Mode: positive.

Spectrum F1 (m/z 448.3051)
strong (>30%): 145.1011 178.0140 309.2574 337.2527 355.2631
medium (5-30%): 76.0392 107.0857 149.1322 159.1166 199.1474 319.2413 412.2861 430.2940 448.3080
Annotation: Composition C26H42NO5+; not identified further. Estimated probability 1.00. tR 200 s.
Peaks: m/z 448.3080 C26H42NO5+ (precursor); m/z 430.2940 C26H40NO4+ (loss of H2O); m/z 412.2861 C26H38NO3+ (loss of 2 H2O); m/z 355.2631 C24H35O2+ (loss of C2H7NO3); m/z 337.2527 C24H33O+; m/z 319.2413 C24H31+; m/z 309.2574 C23H33+; m/z 199.1474 C15H19+; m/z 159.1166 C12H15+; m/z 149.1322 C11H17+; m/z 145.1011 C11H13+; m/z 107.0857 C8H11+; m/z 76.0392 C2H6NO2+

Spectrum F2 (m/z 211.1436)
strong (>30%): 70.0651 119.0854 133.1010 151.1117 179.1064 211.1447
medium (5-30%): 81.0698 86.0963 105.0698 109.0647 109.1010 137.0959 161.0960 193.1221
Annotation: Ion C11H19N2O2+, likely [M+H]+ of C11H18N2O2; structure open. Likely class: Carboxylic acids and derivatives. Estimated probability 0.96. tR 196 s.
Possible structures for C11H18N2O2 [M+H]+ (probability): Cyclo(proline-leucine), CC(C)CC1NC(=O)C2CCCN2C1=O (0.11); not listed (0.89)
Peaks: m/z 211.1447 C11H19N2O2+ (precursor); m/z 151.1117 C10H15O+ (loss of CH4N2O); m/z 137.0959 C9H13O+ (loss of C2H6N2O); m/z 133.1010 C10H13+ (loss of CH6N2O2); m/z 119.0854 C9H11+ (loss of C2H8N2O2); m/z 109.1010 C8H13+; m/z 109.0647 C7H9O+; m/z 105.0698 C8H9+; m/z 86.0963 C5H12N+; m/z 81.0698 C6H9+; m/z 70.0651 C4H8N+

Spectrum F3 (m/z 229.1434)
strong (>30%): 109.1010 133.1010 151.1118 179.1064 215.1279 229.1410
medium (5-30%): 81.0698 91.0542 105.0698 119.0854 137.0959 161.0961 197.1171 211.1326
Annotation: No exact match. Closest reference: 10-Methoxy-10-oxodecanoic acid, COC(=O)CCCCCCCCC(=O)O ([M+H]+ 217.1434), shifted by +12.0000 (+C). Ion C12H21O4+, neutral C12H20O4. Treat the relationship as a lead only. tR 188 s.
Peaks: m/z 229.1410 C12H21O4+ (precursor); m/z 215.1279 C11H19O4+ (loss of CH2); m/z 197.1171 C11H17O3+ (loss of CH4O); m/z 179.1064 C11H15O2+ (loss of CH6O2); m/z 161.0961 C11H13O+ (loss of CH8O3); m/z 151.1118 C10H15O+ (loss of C2H6O3); m/z 133.1010 C10H13+ (loss of C2H8O4); m/z 119.0854 C9H11+; m/z 109.1010 C8H13+; m/z 105.0698 C8H9+; m/z 91.0542 C7H7+; m/z 81.0698 C6H9+

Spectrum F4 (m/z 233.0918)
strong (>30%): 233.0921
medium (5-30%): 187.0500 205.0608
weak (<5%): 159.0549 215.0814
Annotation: Best structure, with high confidence: nalidixic acid, CCn1cc(C(=O)O)c(=O)c2ccc(C)nc21 (C12H12N2O3, [M+H]+). Likely class: Diazanaphthalenes. Estimated probability 0.93. tR 183 s.
Possible structures for C12H12N2O3 [M+H]+ (probability): nalidixic acid, CCn1cc(C(=O)O)c(=O)c2ccc(C)nc21 (0.93); not listed (0.07)
Peaks: m/z 233.0921 C12H13N2O3+ (precursor); m/z 215.0814 C12H11N2O2+ (loss of H2O); m/z 205.0608 C10H9N2O3+ (loss of C2H4); m/z 187.0500 C10H7N2O2+ (loss of C2H6O); m/z 159.0549 C9H7N2O+ (loss of C3H6O2)

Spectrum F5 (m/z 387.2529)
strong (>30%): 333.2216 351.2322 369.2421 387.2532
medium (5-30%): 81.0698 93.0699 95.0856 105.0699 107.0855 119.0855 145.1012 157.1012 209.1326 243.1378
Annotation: Composition C24H35O4+; not identified further. Estimated probability 1.00. tR 189 s.
Peaks: m/z 387.2532 C24H35O4+ (precursor); m/z 369.2421 C24H33O3+ (loss of H2O); m/z 351.2322 C24H31O2+ (loss of 2 H2O); m/z 333.2216 C24H29O+ (loss of 3 H2O); m/z 243.1378 C16H19O2+; m/z 209.1326 C16H17+; m/z 157.1012 C12H13+; m/z 145.1012 C11H13+; m/z 119.0855 C9H11+; m/z 107.0855 C8H11+; m/z 105.0699 C8H9+; m/z 95.0856 C7H11+; m/z 93.0699 C7H9+; m/z 81.0698 C6H9+

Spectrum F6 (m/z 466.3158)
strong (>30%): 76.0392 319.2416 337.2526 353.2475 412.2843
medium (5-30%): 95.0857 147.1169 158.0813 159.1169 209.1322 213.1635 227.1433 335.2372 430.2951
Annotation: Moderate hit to glycocholic acid, CC(CCC(=O)NCC(=O)O)C1CCC2C3C(O)CC4CC(O)CCC4(C)C3CC(O)C12C; C26H43NO6 as [M+H]+. The formula is firmer than the structure. (Steroids and steroid derivatives). tR 191 s.
Peaks: m/z 430.2951 C26H40NO4+ (loss of 2 H2O); m/z 412.2843 C26H38NO3+ (loss of 3 H2O); m/z 337.2526 C24H33O+; m/z 319.2416 C24H31+; m/z 227.1433 C16H19O+; m/z 213.1635 C16H21+; m/z 209.1322 C16H17+; m/z 159.1169 C12H15+; m/z 158.0813 C7H12NO3+; m/z 147.1169 C11H15+; m/z 95.0857 C7H11+; m/z 76.0392 C2H6NO2+

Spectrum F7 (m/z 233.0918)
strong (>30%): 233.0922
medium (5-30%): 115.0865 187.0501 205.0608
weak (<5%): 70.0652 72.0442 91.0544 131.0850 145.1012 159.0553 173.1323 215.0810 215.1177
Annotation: [M+H]+ of C12H12N2O3: nalidixic acid, CCn1cc(C(=O)O)c(=O)c2ccc(C)nc21, or an isomer much like it. Estimated probability 0.96. tR 201 s.
Possible structures for C12H12N2O3 [M+H]+ (probability): nalidixic acid, CCn1cc(C(=O)O)c(=O)c2ccc(C)nc21 (0.43); 1-ethyl-7-methyl-4-oxo-1,8-naphthyridine-2-carboxylic acid, CCn1c(C(=O)O)cc(=O)c2ccc(C)nc21 (0.06); not listed (0.51)
Peaks: m/z 233.0922 C12H13N2O3+ (precursor); m/z 215.0810 C12H11N2O2+ (loss of H2O); m/z 205.0608 C10H9N2O3+ (loss of C2H4); m/z 187.0501 C10H7N2O2+ (loss of C2H6O); m/z 159.0553 C9H7N2O+ (loss of C3H6O2); m/z 91.0544 C7H7+; m/z 70.0652 C4H8N+

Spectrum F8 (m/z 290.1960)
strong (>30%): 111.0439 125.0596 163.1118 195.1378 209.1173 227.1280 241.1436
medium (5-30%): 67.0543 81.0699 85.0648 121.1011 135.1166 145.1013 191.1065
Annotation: Ion C14H28NO5+, likely [M+NH4]+ of C14H24O5; structure open. Estimated probability 0.95. tR 201 s.
Peaks: m/z 241.1436 C13H21O4+ (loss of CH7NO); m/z 227.1280 C12H19O4+ (loss of C2H9NO); m/z 209.1173 C12H17O3+ (loss of C2H11NO2); m/z 195.1378 C12H19O2+ (loss of C2H9NO3); m/z 191.1065 C12H15O2+ (loss of C2H13NO3); m/z 163.1118 C11H15O+; m/z 145.1013 C11H13+; m/z 135.1166 C10H15+; m/z 125.0596 C7H9O2+; m/z 111.0439 C6H7O2+; m/z 85.0648 C5H9O+; m/z 81.0699 C6H9+; m/z 67.0543 C5H7+

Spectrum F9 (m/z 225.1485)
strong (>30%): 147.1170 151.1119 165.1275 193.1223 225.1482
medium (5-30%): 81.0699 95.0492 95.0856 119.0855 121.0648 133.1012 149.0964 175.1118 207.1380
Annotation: Composition C13H21O3+; not identified further. Estimated probability 1.00. tR 203 s.
Peaks: m/z 225.1482 C13H21O3+ (precursor); m/z 207.1380 C13H19O2+ (loss of H2O); m/z 193.1223 C12H17O2+ (loss of CH4O); m/z 175.1118 C12H15O+ (loss of CH6O2); m/z 165.1275 C11H17O+ (loss of C2H4O2); m/z 151.1119 C10H15O+ (loss of C3H6O2); m/z 149.0964 C10H13O+ (loss of C3H8O2); m/z 147.1170 C11H15+ (loss of C2H6O3); m/z 133.1012 C10H13+ (loss of C3H8O3); m/z 121.0648 C8H9O+; m/z 119.0855 C9H11+; m/z 95.0856 C7H11+; m/z 95.0492 C6H7O+; m/z 81.0699 C6H9+

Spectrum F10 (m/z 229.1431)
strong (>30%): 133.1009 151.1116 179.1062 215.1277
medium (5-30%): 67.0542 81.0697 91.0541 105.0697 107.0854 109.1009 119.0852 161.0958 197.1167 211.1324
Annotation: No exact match. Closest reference: 10-Methoxy-10-oxodecanoic acid, COC(=O)CCCCCCCCC(=O)O ([M+H]+ 217.1434), shifted by +12.0000 (+C). So [M+H]+ of C12H20O4. The formula is firmer than the structure. tR 194 s.
Peaks: m/z 215.1277 C11H19O4+ (loss of CH2); m/z 197.1167 C11H17O3+ (loss of CH4O); m/z 179.1062 C11H15O2+ (loss of CH6O2); m/z 161.0958 C11H13O+ (loss of CH8O3); m/z 151.1116 C10H15O+ (loss of C2H6O3); m/z 133.1009 C10H13+ (loss of C2H8O4); m/z 119.0852 C9H11+; m/z 109.1009 C8H13+; m/z 107.0854 C8H11+; m/z 105.0697 C8H9+; m/z 91.0541 C7H7+; m/z 81.0697 C6H9+; m/z 67.0542 C5H7+

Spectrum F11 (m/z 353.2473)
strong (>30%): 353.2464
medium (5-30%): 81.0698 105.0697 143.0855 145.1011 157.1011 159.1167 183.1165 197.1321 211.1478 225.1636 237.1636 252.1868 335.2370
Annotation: Composition C24H33O2+; not identified further. Likely class: Steroids and steroid derivatives. Estimated probability 1.00. tR 196 s.
Peaks: m/z 353.2464 C24H33O2+ (precursor); m/z 335.2370 C24H31O+ (loss of H2O); m/z 252.1868 C19H24+•; m/z 237.1636 C18H21+; m/z 225.1636 C17H21+; m/z 211.1478 C16H19+; m/z 197.1321 C15H17+; m/z 183.1165 C14H15+; m/z 159.1167 C12H15+; m/z 157.1011 C12H13+; m/z 145.1011 C11H13+; m/z 143.0855 C11H11+; m/z 105.0697 C8H9+; m/z 81.0698 C6H9+

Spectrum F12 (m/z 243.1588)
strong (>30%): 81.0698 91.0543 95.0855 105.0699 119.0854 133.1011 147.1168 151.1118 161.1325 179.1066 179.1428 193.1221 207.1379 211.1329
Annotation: Ion C13H23O4+, likely [M+H]+ of C13H22O4; structure open. Estimated probability 0.90. tR 184 s.
Possible structures for C13H22O4 [M+H]+ (probability): dimethyl undec-3-enedioate, COC(=O)CC=CCCCCCCC(=O)OC (0.37); dimethyl 5-methylidenedecanedioate, C=C(CCCCC(=O)OC)CCCC(=O)OC (0.03); not listed (0.60)
Peaks: m/z 211.1329 C12H19O3+ (loss of CH4O); m/z 207.1379 C13H19O2+ (loss of 2 H2O); m/z 193.1221 C12H17O2+ (loss of CH6O2); m/z 179.1428 C12H19O+ (loss of CH2O2 + H2O); m/z 179.1066 C11H15O2+ (loss of C2H8O2); m/z 161.1325 C12H17+ (loss of CH6O4); m/z 151.1118 C10H15O+ (loss of C3H8O3); m/z 147.1168 C11H15+ (loss of C2H8O4); m/z 133.1011 C10H13+; m/z 119.0854 C9H11+; m/z 105.0699 C8H9+; m/z 95.0855 C7H11+; m/z 91.0543 C7H7+; m/z 81.0698 C6H9+

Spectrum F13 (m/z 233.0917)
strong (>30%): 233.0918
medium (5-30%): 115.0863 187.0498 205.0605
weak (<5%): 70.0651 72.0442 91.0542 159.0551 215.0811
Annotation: [M+H]+ of C12H12N2O3: nalidixic acid, CCn1cc(C(=O)O)c(=O)c2ccc(C)nc21, or an isomer much like it. Likely class: Diazanaphthalenes. Estimated probability 0.96. tR 195 s.
Possible structures for C12H12N2O3 [M+H]+ (probability): nalidixic acid, CCn1cc(C(=O)O)c(=O)c2ccc(C)nc21 (0.43); 1-ethyl-7-methyl-4-oxo-1,8-naphthyridine-2-carboxylic acid, CCn1c(C(=O)O)cc(=O)c2ccc(C)nc21 (0.06); not listed (0.51)
Peaks: m/z 233.0918 C12H13N2O3+ (precursor); m/z 215.0811 C12H11N2O2+ (loss of H2O); m/z 205.0605 C10H9N2O3+ (loss of C2H4); m/z 187.0498 C10H7N2O2+ (loss of C2H6O); m/z 159.0551 C9H7N2O+ (loss of C3H6O2); m/z 91.0542 C7H7+; m/z 70.0651 C4H8N+

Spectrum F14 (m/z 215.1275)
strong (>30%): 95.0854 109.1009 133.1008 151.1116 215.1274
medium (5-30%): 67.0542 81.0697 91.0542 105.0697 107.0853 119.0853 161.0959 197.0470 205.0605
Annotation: Composition C11H19O4+; not identified further. Estimated probability 1.00. tR 194 s.
Peaks: m/z 215.1274 C11H19O4+ (precursor); m/z 161.0959 C11H13O+ (loss of 3 H2O); m/z 151.1116 C10H15O+ (loss of CH2O2 + H2O); m/z 133.1008 C10H13+ (loss of CH6O4); m/z 119.0853 C9H11+ (loss of C2H8O4); m/z 109.1009 C8H13+; m/z 107.0853 C8H11+; m/z 105.0697 C8H9+; m/z 95.0854 C7H11+; m/z 91.0542 C7H7+; m/z 81.0697 C6H9+; m/z 67.0542 C5H7+

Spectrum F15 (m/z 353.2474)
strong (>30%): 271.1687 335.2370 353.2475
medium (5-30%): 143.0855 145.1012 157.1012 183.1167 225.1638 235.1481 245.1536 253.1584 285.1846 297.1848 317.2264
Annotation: Composition C24H33O2+; not identified further. Likely class: Steroids and steroid derivatives. Estimated probability 0.99. tR 190 s.
Peaks: m/z 353.2475 C24H33O2+ (precursor); m/z 335.2370 C24H31O+ (loss of H2O); m/z 317.2264 C24H29+ (loss of 2 H2O); m/z 297.1848 C20H25O2+ (loss of C4H8); m/z 285.1846 C19H25O2+ (loss of C5H8); m/z 271.1687 C18H23O2+ (loss of C6H10); m/z 253.1584 C18H21O+; m/z 245.1536 C16H21O2+; m/z 235.1481 C18H19+; m/z 225.1638 C17H21+; m/z 183.1167 C14H15+; m/z 157.1012 C12H13+; m/z 145.1012 C11H13+; m/z 143.0855 C11H11+

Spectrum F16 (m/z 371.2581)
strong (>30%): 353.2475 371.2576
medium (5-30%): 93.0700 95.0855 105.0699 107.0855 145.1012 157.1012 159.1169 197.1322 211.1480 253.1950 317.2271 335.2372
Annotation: Composition C24H35O3+; not identified further. Estimated probability 1.00. tR 188 s.
Peaks: m/z 371.2576 C24H35O3+ (precursor); m/z 353.2475 C24H33O2+ (loss of H2O); m/z 335.2372 C24H31O+ (loss of 2 H2O); m/z 317.2271 C24H29+ (loss of 3 H2O); m/z 253.1950 C19H25+; m/z 211.1480 C16H19+; m/z 197.1322 C15H17+; m/z 159.1169 C12H15+; m/z 157.1012 C12H13+; m/z 145.1012 C11H13+; m/z 107.0855 C8H11+; m/z 105.0699 C8H9+; m/z 95.0855 C7H11+; m/z 93.0700 C7H9+

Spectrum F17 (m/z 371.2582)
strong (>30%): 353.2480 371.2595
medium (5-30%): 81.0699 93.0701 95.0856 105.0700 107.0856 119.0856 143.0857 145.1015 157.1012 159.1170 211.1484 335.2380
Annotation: Composition C24H35O3+; not identified further. Likely class: Steroids and steroid derivatives. May be an in-source fragment. Estimated probability 1.00. tR 205 s.
Peaks: m/z 371.2595 C24H35O3+ (precursor); m/z 353.2480 C24H33O2+ (loss of H2O); m/z 335.2380 C24H31O+ (loss of 2 H2O); m/z 211.1484 C16H19+; m/z 159.1170 C12H15+; m/z 157.1012 C12H13+; m/z 145.1015 C11H13+; m/z 143.0857 C11H11+; m/z 119.0856 C9H11+; m/z 107.0856 C8H11+; m/z 105.0700 C8H9+; m/z 95.0856 C7H11+; m/z 93.0701 C7H9+; m/z 81.0699 C6H9+

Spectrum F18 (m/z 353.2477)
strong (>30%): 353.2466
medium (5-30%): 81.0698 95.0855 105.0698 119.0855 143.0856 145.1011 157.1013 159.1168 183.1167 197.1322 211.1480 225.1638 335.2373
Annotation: Composition C24H33O2+; not identified further. May be an in-source fragment. Estimated probability 1.00. tR 202 s.
Peaks: m/z 353.2466 C24H33O2+ (precursor); m/z 335.2373 C24H31O+ (loss of H2O); m/z 225.1638 C17H21+; m/z 211.1480 C16H19+; m/z 197.1322 C15H17+; m/z 183.1167 C14H15+; m/z 159.1168 C12H15+; m/z 157.1013 C12H13+; m/z 145.1011 C11H13+; m/z 143.0856 C11H11+; m/z 119.0855 C9H11+; m/z 105.0698 C8H9+; m/z 95.0855 C7H11+; m/z 81.0698 C6H9+

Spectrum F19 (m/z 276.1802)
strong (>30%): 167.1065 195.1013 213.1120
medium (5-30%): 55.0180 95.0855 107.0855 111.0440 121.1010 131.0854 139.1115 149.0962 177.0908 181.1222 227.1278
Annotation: Ion C13H26NO5+, likely [M+NH4]+ of C13H22O5; structure open. Estimated probability 0.99. tR 197 s.
Possible structures for C13H22O5 [M+NH4]+ (probability): dimethyl 4-oxoundecanedioate, COC(=O)CCCCCCC(=O)CCC(=O)OC (0.43); dimethyl 6-oxoundecanedioate, COC(=O)CCCCC(=O)CCCCC(=O)OC (0.09); dimethyl 5-oxoundecanedioate, COC(=O)CCCCCC(=O)CCCC(=O)OC (0.06); dimethyl 2-(4-oxobutyl)heptanedioate, COC(=O)CCCCC(CCCC=O)C(=O)OC (0.06); not listed (0.36)
Peaks: m/z 227.1278 C12H19O4+ (loss of CH7NO); m/z 213.1120 C11H17O4+ (loss of C2H9NO); m/z 195.1013 C11H15O3+ (loss of C2H11NO2); m/z 181.1222 C11H17O2+ (loss of C2H9NO3); m/z 177.0908 C11H13O2+ (loss of C2H13NO3); m/z 167.1065 C10H15O2+; m/z 149.0962 C10H13O+; m/z 139.1115 C9H15O+; m/z 131.0854 C10H11+; m/z 111.0440 C6H7O2+; m/z 107.0855 C8H11+; m/z 95.0855 C7H11+; m/z 55.0180 C3H3O+

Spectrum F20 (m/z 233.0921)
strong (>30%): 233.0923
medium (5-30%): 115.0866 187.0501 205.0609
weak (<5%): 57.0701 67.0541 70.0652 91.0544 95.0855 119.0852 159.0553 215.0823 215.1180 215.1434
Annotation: [M+H]+ of C12H12N2O3: nalidixic acid, CCn1cc(C(=O)O)c(=O)c2ccc(C)nc21, or an isomer much like it. Estimated probability 0.96. tR 206 s.
Possible structures for C12H12N2O3 [M+H]+ (probability): nalidixic acid, CCn1cc(C(=O)O)c(=O)c2ccc(C)nc21 (0.43); 1-ethyl-7-methyl-4-oxo-1,8-naphthyridine-2-carboxylic acid, CCn1c(C(=O)O)cc(=O)c2ccc(C)nc21 (0.06); not listed (0.51)
Peaks: m/z 233.0923 C12H13N2O3+ (precursor); m/z 215.0823 C12H11N2O2+ (loss of H2O); m/z 205.0609 C10H9N2O3+ (loss of C2H4); m/z 187.0501 C10H7N2O2+ (loss of C2H6O); m/z 159.0553 C9H7N2O+ (loss of C3H6O2); m/z 91.0544 C7H7+; m/z 70.0652 C4H8N+

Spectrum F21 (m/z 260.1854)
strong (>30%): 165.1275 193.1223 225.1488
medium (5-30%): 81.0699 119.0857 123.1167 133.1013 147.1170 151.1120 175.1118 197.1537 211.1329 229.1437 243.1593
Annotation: Level 3: related to the [M+H]+ ion of a known compound, NC(CCCCCC(=O)O)CCCCC(=O)O, with +CH2 (+14.0157 Da). Likely C13H25NO4, observed as [M+H]+. The scaffold is a hypothesis. tR 206 s.
Peaks: m/z 243.1593 C13H23O4+ (loss of NH3); m/z 229.1437 C12H21O4+ (loss of CH5N); m/z 225.1488 C13H21O3+ (loss of H2O + NH3); m/z 211.1329 C12H19O3+ (loss of CH7NO); m/z 193.1223 C12H17O2+ (loss of CH9NO2); m/z 175.1118 C12H15O+ (loss of CH11NO3); m/z 165.1275 C11H17O+ (loss of C2H9NO3); m/z 151.1120 C10H15O+; m/z 147.1170 C11H15+; m/z 133.1013 C10H13+; m/z 123.1167 C9H15+; m/z 119.0857 C9H11+; m/z 81.0699 C6H9+

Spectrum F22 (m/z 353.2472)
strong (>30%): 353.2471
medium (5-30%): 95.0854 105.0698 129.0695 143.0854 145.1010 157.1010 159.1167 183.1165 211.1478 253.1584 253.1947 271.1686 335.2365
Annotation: Composition C24H33O2+; not identified further. Estimated probability 1.00. May be an in-source fragment of F16. tR 185 s.
Peaks: m/z 353.2471 C24H33O2+ (precursor); m/z 335.2365 C24H31O+ (loss of H2O); m/z 271.1686 C18H23O2+ (loss of C6H10); m/z 253.1947 C19H25+; m/z 253.1584 C18H21O+; m/z 211.1478 C16H19+; m/z 183.1165 C14H15+; m/z 159.1167 C12H15+; m/z 157.1010 C12H13+; m/z 145.1010 C11H13+; m/z 143.0854 C11H11+; m/z 129.0695 C10H9+; m/z 105.0698 C8H9+; m/z 95.0854 C7H11+

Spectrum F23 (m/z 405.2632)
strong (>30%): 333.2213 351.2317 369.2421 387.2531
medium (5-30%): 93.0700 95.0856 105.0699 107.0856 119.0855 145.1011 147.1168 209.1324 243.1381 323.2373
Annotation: Ion C24H37O5+, likely [M+H]+ of C24H36O5; structure open. Likely class: Steroids and steroid derivatives. Estimated probability 0.84. tR 193 s.
Possible structures for C24H36O5 [M+H]+ (probability): 12alpha-hydroxy-3,7-diketocholanic acid, CC(CCC(=O)O)C1CCC2C3C(=O)CC4CC(=O)CCC4(C)C3CC(O)C12C (0.15); 3alpha,12alpha-Dihydroxy-6-oxo-5beta-chol-7-en-24-oic Acid, CC(CCC(=O)O)C1CCC2C3=CC(=O)C4CC(O)CCC4(C)C3CC(O)C21C (0.09); 6,7-diketolithocholic acid, CC(CCC(=O)O)C1CCC2C3C(=O)C(=O)C4CC(O)CCC4(C)C3CCC12C (0.04); 3alpha-Hydroxy-1,7-dioxo-5beta-cholan-24-oic Acid, CC(CCC(=O)O)C1CCC2C3C(=O)CC4CC(O)CC(=O)C4(C)C3CCC12C (0.04); 2beta,3beta-Dihydroxy-6-oxo-5alpha-chol-7-en-24-oic acid, CC(CCC(=O)O)C1CCC2C3=CC(=O)C4CC(O)C(O)CC4(C)C3CCC21C (0.03); not listed (0.65)
Peaks: m/z 387.2531 C24H35O4+ (loss of H2O); m/z 369.2421 C24H33O3+ (loss of 2 H2O); m/z 351.2317 C24H31O2+ (loss of 3 H2O); m/z 333.2213 C24H29O+ (loss of H8O4); m/z 323.2373 C23H31O+ (loss of CH6O4); m/z 243.1381 C16H19O2+; m/z 209.1324 C16H17+; m/z 147.1168 C11H15+; m/z 145.1011 C11H13+; m/z 119.0855 C9H11+; m/z 107.0856 C8H11+; m/z 105.0699 C8H9+; m/z 95.0856 C7H11+; m/z 93.0700 C7H9+

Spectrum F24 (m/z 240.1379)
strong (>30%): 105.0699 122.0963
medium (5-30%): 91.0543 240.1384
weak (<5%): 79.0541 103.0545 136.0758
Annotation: Composition C16H18NO+; not identified further. Estimated probability 1.00. tR 200 s.
Peaks: m/z 240.1384 C16H18NO+ (precursor); m/z 122.0963 C8H12N+; m/z 105.0699 C8H9+; m/z 91.0543 C7H7+

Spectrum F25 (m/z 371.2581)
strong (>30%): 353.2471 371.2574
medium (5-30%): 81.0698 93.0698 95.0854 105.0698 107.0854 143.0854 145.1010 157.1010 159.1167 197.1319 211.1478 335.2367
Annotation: Composition C24H35O3+; not identified further. Likely class: Steroids and steroid derivatives. Estimated probability 1.00. tR 194 s.
Peaks: m/z 371.2574 C24H35O3+ (precursor); m/z 353.2471 C24H33O2+ (loss of H2O); m/z 335.2367 C24H31O+ (loss of 2 H2O); m/z 211.1478 C16H19+; m/z 197.1319 C15H17+; m/z 159.1167 C12H15+; m/z 157.1010 C12H13+; m/z 145.1010 C11H13+; m/z 143.0854 C11H11+; m/z 107.0854 C8H11+; m/z 105.0698 C8H9+; m/z 95.0854 C7H11+; m/z 93.0698 C7H9+; m/z 81.0698 C6H9+

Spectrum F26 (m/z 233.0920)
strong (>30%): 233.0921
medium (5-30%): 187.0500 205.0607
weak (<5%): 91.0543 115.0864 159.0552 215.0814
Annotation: Best structure, with high confidence: nalidixic acid, CCn1cc(C(=O)O)c(=O)c2ccc(C)nc21 (C12H12N2O3, [M+H]+). Likely class: Diazanaphthalenes. Estimated probability 0.93. tR 189 s.
Possible structures for C12H12N2O3 [M+H]+ (probability): nalidixic acid, CCn1cc(C(=O)O)c(=O)c2ccc(C)nc21 (0.93); not listed (0.07)
Peaks: m/z 233.0921 C12H13N2O3+ (precursor); m/z 215.0814 C12H11N2O2+ (loss of H2O); m/z 205.0607 C10H9N2O3+ (loss of C2H4); m/z 187.0500 C10H7N2O2+ (loss of C2H6O); m/z 159.0552 C9H7N2O+ (loss of C3H6O2); m/z 91.0543 C7H7+

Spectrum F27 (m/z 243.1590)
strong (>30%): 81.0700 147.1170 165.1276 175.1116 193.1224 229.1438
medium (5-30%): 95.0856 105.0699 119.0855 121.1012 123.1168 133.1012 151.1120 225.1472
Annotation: Composition C13H23O4+; not identified further. Estimated probability 1.00. tR 205 s.
Peaks: m/z 229.1438 C12H21O4+ (loss of CH2); m/z 193.1224 C12H17O2+ (loss of CH6O2); m/z 175.1116 C12H15O+ (loss of CH8O3); m/z 165.1276 C11H17O+ (loss of C2H6O3); m/z 151.1120 C10H15O+ (loss of C3H8O3); m/z 147.1170 C11H15+ (loss of C2H8O4); m/z 133.1012 C10H13+; m/z 123.1168 C9H15+; m/z 119.0855 C9H11+; m/z 105.0699 C8H9+; m/z 95.0856 C7H11+; m/z 81.0700 C6H9+

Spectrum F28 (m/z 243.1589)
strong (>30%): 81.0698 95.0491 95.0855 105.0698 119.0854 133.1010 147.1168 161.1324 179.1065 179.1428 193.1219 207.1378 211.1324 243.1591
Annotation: Level 3: related to the [M+H]+ ion of Acaranoic acid, CCCCCCCCCCC1CC(C(=O)O)C(C)C(=O)O1, with -C4H8 (-56.0626 Da). Ion C13H23O4+, neutral C13H22O4. The scaffold is a hypothesis. tR 190 s.
Peaks: m/z 243.1591 C13H23O4+ (precursor); m/z 207.1378 C13H19O2+ (loss of 2 H2O); m/z 193.1219 C12H17O2+ (loss of CH6O2); m/z 179.1428 C12H19O+ (loss of CH2O2 + H2O); m/z 179.1065 C11H15O2+ (loss of C2H8O2); m/z 161.1324 C12H17+ (loss of CH6O4); m/z 147.1168 C11H15+ (loss of C2H8O4); m/z 133.1010 C10H13+; m/z 119.0854 C9H11+; m/z 105.0698 C8H9+; m/z 95.0855 C7H11+; m/z 95.0491 C6H7O+; m/z 81.0698 C6H9+

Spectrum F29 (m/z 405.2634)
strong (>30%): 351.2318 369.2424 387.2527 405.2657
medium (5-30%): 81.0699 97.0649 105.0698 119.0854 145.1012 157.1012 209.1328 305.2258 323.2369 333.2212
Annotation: Composition C24H37O5+; not identified further. Likely class: Steroids and steroid derivatives. Estimated probability 1.00. tR 188 s.
Peaks: m/z 405.2657 C24H37O5+ (precursor); m/z 387.2527 C24H35O4+ (loss of H2O); m/z 369.2424 C24H33O3+ (loss of 2 H2O); m/z 351.2318 C24H31O2+ (loss of 3 H2O); m/z 333.2212 C24H29O+ (loss of H8O4); m/z 323.2369 C23H31O+ (loss of CH6O4); m/z 305.2258 C23H29+; m/z 209.1328 C16H17+; m/z 157.1012 C12H13+; m/z 145.1012 C11H13+; m/z 119.0854 C9H11+; m/z 105.0698 C8H9+; m/z 97.0649 C6H9O+; m/z 81.0699 C6H9+

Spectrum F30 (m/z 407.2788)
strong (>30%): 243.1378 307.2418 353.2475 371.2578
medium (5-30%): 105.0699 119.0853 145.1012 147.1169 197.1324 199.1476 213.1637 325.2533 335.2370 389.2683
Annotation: [M+H]+, C24H38O5, CC(CCC(=O)O)C1CCC2C3C(O)CC4CC(O)CCC4(C)C3CC(=O)C12C, 3-alpha-7-beta-12-keto [level 2]. tR 193 s.
Peaks: m/z 389.2683 C24H37O4+ (loss of H2O); m/z 371.2578 C24H35O3+ (loss of 2 H2O); m/z 353.2475 C24H33O2+ (loss of 3 H2O); m/z 335.2370 C24H31O+ (loss of H8O4); m/z 325.2533 C23H33O+ (loss of CH6O4); m/z 307.2418 C23H31+; m/z 213.1637 C16H21+; m/z 199.1476 C15H19+; m/z 197.1324 C15H17+; m/z 147.1169 C11H15+; m/z 145.1012 C11H13+; m/z 119.0853 C9H11+; m/z 105.0699 C8H9+

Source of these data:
Source given for the study: community of bacterial strains
Mass spectrometer: Q Exactive Plus
Medium: marine broth
Method: Q Exactive Plus, C18, positive mode
Extract: ethyl acetate
Material: bacterial culture ethyl acetate extract
Setting: sponge outer cup
Project: 18 Bacterial Strains Cliona Patera 03092020
Tags: bacteria, marine, cliona patera
